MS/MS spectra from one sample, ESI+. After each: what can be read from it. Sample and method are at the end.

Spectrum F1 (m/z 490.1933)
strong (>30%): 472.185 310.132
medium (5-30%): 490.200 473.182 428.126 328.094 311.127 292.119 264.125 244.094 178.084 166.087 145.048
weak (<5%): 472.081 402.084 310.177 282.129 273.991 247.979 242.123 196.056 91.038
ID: C21H32NO12+; most likely C21H31NO12 as [M+H]+. No structure assigned. Estimated probability 0.94. Eluted at 1.5 min.
Candidates for C21H31NO12 [M+H]+, with the chance of each: O=C(O)C(Cc1ccccc1)NCC1(O)OCC(O)C(OC2OC(CO)C(O)C(O)C2O)C1O, p=30%; O=C(O)C(Cc1ccccc1)NCC1(O)OC(CO)C(OC2OC(CO)C(O)C(O)C2O)C1O (in silico), p=5%; something else, p=65%
Peak assignments: 166.087 = C9H12NO2+; 242.123 = C8H20NO7+; 264.125 = C14H18NO4+; 292.119 = C15H18NO5+; 311.127 = C19H19O4+; 472.185 = C21H30NO11+ (loss of H2O)

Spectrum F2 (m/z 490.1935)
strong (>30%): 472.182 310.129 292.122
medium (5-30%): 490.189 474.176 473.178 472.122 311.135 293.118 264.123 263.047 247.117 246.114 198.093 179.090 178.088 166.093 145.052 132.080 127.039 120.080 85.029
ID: C21H32NO12+; most likely C21H31NO12 as [M+H]+. No structure assigned. Estimated probability 0.94. Eluted at 1.5 min.
Candidates for C21H31NO12 [M+H]+, with the chance of each: O=C(O)C(Cc1ccccc1)NCC1(O)OCC(O)C(OC2OC(CO)C(O)C(O)C2O)C1O, p=30%; O=C(O)C(Cc1ccccc1)NCC1(O)OC(CO)C(OC2OC(CO)C(O)C(O)C2O)C1O (in silico), p=5%; something else, p=65%
Peak assignments: 85.029 = C4H5O2+; 120.080 = C8H10N+; 127.039 = C6H7O3+; 132.080 = C9H10N+; 178.088 = C10H12NO2+; 179.090 = C7H15O5+; 198.093 = C13H12NO+; 246.114 = C14H16NO3+; 247.117 = C11H19O6+; 264.123 = C14H18NO4+; 293.118 = C19H17O3+; 310.129 = C15H20NO6+; 311.135 = C12H23O9+; 472.182 = C21H30NO11+ (loss of H2O); 490.189 = C21H32NO12+ (precursor)

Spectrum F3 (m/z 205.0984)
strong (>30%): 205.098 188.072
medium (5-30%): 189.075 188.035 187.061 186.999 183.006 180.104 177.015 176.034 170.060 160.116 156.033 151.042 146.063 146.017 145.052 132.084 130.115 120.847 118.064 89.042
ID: C11H13N2O2+; most likely C11H12N2O2 as [M+H]+. No structure assigned. Estimated probability 0.96. Eluted at 1.8 min.
Candidates for C11H12N2O2 [M+H]+, with the chance of each: Tryptophan, NC(Cc1c[nH]c2ccccc12)C(=O)O, p=26%; 2-(1H-indol-3-ylmethylamino)acetic acid, O=C(O)CNCc1c[nH]c2ccccc12, p=7%; something else, p=67%
Peak assignments: 170.060 = C11H8NO+ (loss of H2O + NH3); 188.072 = C11H10NO2+ (loss of NH3); 205.098 = C11H13N2O2+ (precursor)

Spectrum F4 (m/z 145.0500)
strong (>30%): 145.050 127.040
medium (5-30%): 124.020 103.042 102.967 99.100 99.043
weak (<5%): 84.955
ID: Composition C6H9O4+; not identified further. Estimated probability 0.98. Eluted at 1.8 min.
Peak assignments: 99.043 = C5H7O2+ (loss of CH2O2); 127.040 = C6H7O3+ (loss of H2O); 145.050 = C6H9O4+ (precursor)

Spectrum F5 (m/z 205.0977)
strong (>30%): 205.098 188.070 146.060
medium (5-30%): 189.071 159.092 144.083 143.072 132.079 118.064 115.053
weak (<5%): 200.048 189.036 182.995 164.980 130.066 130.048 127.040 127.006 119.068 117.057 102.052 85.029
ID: Tentative: Tryptophan (C11H12N2O2, [M+H]+), c1cccc2[nH]cc(CC(N)C(=O)O)c12, or a close isomer. The spectrum does not separate it from O=C(O)CNCc1c[nH]c2ccccc12. Belongs to Indoles and derivatives. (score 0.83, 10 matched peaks). Eluted at 1.9 min.
Peak assignments: 118.064 = C8H8N+ (loss of C3H5NO2); 130.066 = C9H8N+ (loss of C2H5NO2); 146.060 = C9H8NO+ (loss of C2H5NO); 159.092 = C10H11N2+ (loss of CH2O2); 188.070 = C11H10NO2+ (loss of NH3); 205.098 = C11H13N2O2+ (precursor)

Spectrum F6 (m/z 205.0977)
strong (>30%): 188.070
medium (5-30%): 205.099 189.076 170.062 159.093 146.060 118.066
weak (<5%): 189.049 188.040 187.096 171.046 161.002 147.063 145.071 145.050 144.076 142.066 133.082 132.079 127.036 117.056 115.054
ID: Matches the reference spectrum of Tryptophan. Formula C11H12N2O2, ion [M+H]+, structure NC(Cc1c[nH]c2ccccc12)C(=O)O. The spectrum does not separate it from O=C(O)CNCc1c[nH]c2ccccc12. Class: Indoles and derivatives. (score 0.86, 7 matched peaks). Eluted at 1.9 min.
Peak assignments: 118.066 = C8H8N+ (loss of C3H5NO2); 146.060 = C9H8NO+ (loss of C2H5NO); 159.093 = C10H11N2+ (loss of CH2O2); 188.070 = C11H10NO2+ (loss of NH3); 205.099 = C11H13N2O2+ (precursor)

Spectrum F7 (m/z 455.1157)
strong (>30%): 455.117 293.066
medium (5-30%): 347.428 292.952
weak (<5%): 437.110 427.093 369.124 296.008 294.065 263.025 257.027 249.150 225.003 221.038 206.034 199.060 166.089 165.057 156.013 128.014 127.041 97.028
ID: Composition C18H24NaO12+; not identified further. This ion alone may not settle the call. Estimated probability 0.94. Eluted at 2.0 min.
Peak assignments: 97.028 = C5H5O2+; 199.060 = C9H11O5+; 249.150 = C15H21O3+; 257.027 = C8H10NaO8+; 263.025 = C5H11O12+; 293.066 = C14H13O7+; 455.117 = C18H24NaO12+ (precursor)

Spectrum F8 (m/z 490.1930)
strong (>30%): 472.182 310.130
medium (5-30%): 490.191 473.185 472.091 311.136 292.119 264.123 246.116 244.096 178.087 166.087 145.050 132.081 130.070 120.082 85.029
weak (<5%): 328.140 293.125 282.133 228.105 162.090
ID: C21H32NO12+; most likely C21H31NO12 as [M+H]+. No structure assigned. Estimated probability 0.97. Eluted at 2.0 min.
Candidates for C21H31NO12 [M+H]+, with the chance of each: O=C(O)C(Cc1ccccc1)NCC1(O)OCC(O)C(OC2OC(CO)C(O)C(O)C2O)C1O, p=30%; O=C(O)C(Cc1ccccc1)NCC1(O)OC(CO)C(OC2OC(CO)C(O)C(O)C2O)C1O (in silico), p=5%; something else, p=65%
Peak assignments: 85.029 = C4H5O2+; 120.082 = C8H10N+; 132.081 = C9H10N+; 145.050 = C6H9O4+; 166.087 = C9H12NO2+; 178.087 = C10H12NO2+; 244.096 = C14H14NO3+; 264.123 = C14H18NO4+; 292.119 = C15H18NO5+; 293.125 = C12H21O8+; 310.130 = C15H20NO6+; 328.140 = C15H22NO7+; 472.182 = C21H30NO11+ (loss of H2O); 490.191 = C21H32NO12+ (precursor)

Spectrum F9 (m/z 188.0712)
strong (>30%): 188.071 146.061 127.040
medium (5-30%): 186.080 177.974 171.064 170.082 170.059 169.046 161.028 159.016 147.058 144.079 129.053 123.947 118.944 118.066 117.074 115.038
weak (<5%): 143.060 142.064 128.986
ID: Composition C11H10NO2+; not identified further. Estimated probability 1.00. Eluted at 2.0 min.
Peak assignments: 118.066 = C8H8N+ (loss of C3H2O2); 142.064 = C10H8N+ (loss of CH2O2); 146.061 = C9H8NO+ (loss of C2H2O); 170.059 = C11H8NO+ (loss of H2O); 188.071 = C11H10NO2+ (precursor)

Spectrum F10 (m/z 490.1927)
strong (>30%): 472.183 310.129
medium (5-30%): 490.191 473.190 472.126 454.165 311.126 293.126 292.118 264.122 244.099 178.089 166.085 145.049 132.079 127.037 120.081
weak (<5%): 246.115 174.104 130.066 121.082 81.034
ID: C21H32NO12+; most likely C21H31NO12 as [M+H]+. No structure assigned. Estimated probability 0.97. Eluted at 2.0 min.
Candidates for C21H31NO12 [M+H]+, with the chance of each: O=C(O)C(Cc1ccccc1)NCC1(O)OCC(O)C(OC2OC(CO)C(O)C(O)C2O)C1O, p=30%; O=C(O)C(Cc1ccccc1)NCC1(O)OC(CO)C(OC2OC(CO)C(O)C(O)C2O)C1O (in silico), p=5%; something else, p=65%
Peak assignments: 120.081 = C8H10N+; 145.049 = C6H9O4+; 244.099 = C14H14NO3+; 264.122 = C14H18NO4+; 292.118 = C15H18NO5+; 310.129 = C15H20NO6+; 472.183 = C21H30NO11+ (loss of H2O); 490.191 = C21H32NO12+ (precursor)

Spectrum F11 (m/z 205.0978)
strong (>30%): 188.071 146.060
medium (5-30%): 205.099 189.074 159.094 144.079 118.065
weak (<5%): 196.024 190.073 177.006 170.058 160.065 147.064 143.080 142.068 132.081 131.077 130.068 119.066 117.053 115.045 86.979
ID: Level 2: Tryptophan | C11H12N2O2 | [M+H]+ | NC(Cc1c[nH]c2ccccc12)C(=O)O The spectrum does not separate it from O=C(O)CNCc1c[nH]c2ccccc12. (Organoheterocyclic compounds > Indoles and derivatives). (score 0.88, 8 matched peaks). Eluted at 2.5 min.
Peak assignments: 118.065 = C8H8N+ (loss of C3H5NO2); 132.081 = C9H10N+ (loss of C2H3NO2); 146.060 = C9H8NO+ (loss of C2H5NO); 188.071 = C11H10NO2+ (loss of NH3); 205.099 = C11H13N2O2+ (precursor)

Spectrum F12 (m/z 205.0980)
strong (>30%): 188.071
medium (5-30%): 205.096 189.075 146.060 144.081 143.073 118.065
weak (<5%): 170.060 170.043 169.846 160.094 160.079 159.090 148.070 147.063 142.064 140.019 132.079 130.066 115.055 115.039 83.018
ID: Tentative: Tryptophan (C11H12N2O2, [M+H]+), NC(Cc1c[nH]c2ccccc12)C(=O)O, or a close isomer. Ambiguous: O=C(O)CNCc1c[nH]c2ccccc12 fits too. (Organoheterocyclic compounds / Indoles and derivatives). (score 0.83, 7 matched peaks). Eluted at 2.5 min.
Peak assignments: 118.065 = C8H8N+ (loss of C3H5NO2); 144.081 = C10H10N+ (loss of CH3NO2); 146.060 = C9H8NO+ (loss of C2H5NO); 170.060 = C11H8NO+ (loss of H2O + NH3); 188.071 = C11H10NO2+ (loss of NH3); 205.096 = C11H13N2O2+ (precursor)

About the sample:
Organism: Mus musculus
MS platform: Bruker impact HD (Q-TOF)
Study design: Metabolomics of maternal and fetal tissues and biofluids in a mouse maternal immune stimulation (MIA) model at embryonic day 17.5. Dams were injected with saline or poly(I:C), and many organs were sampled to study the fetomaternal metabolome and the microbiome's role.
Preparation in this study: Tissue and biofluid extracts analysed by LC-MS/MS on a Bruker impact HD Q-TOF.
Treatment: poly(I:C) (maternal immune stimulation)
Material: maternal liver
Time: embryonic day 17.5
Project: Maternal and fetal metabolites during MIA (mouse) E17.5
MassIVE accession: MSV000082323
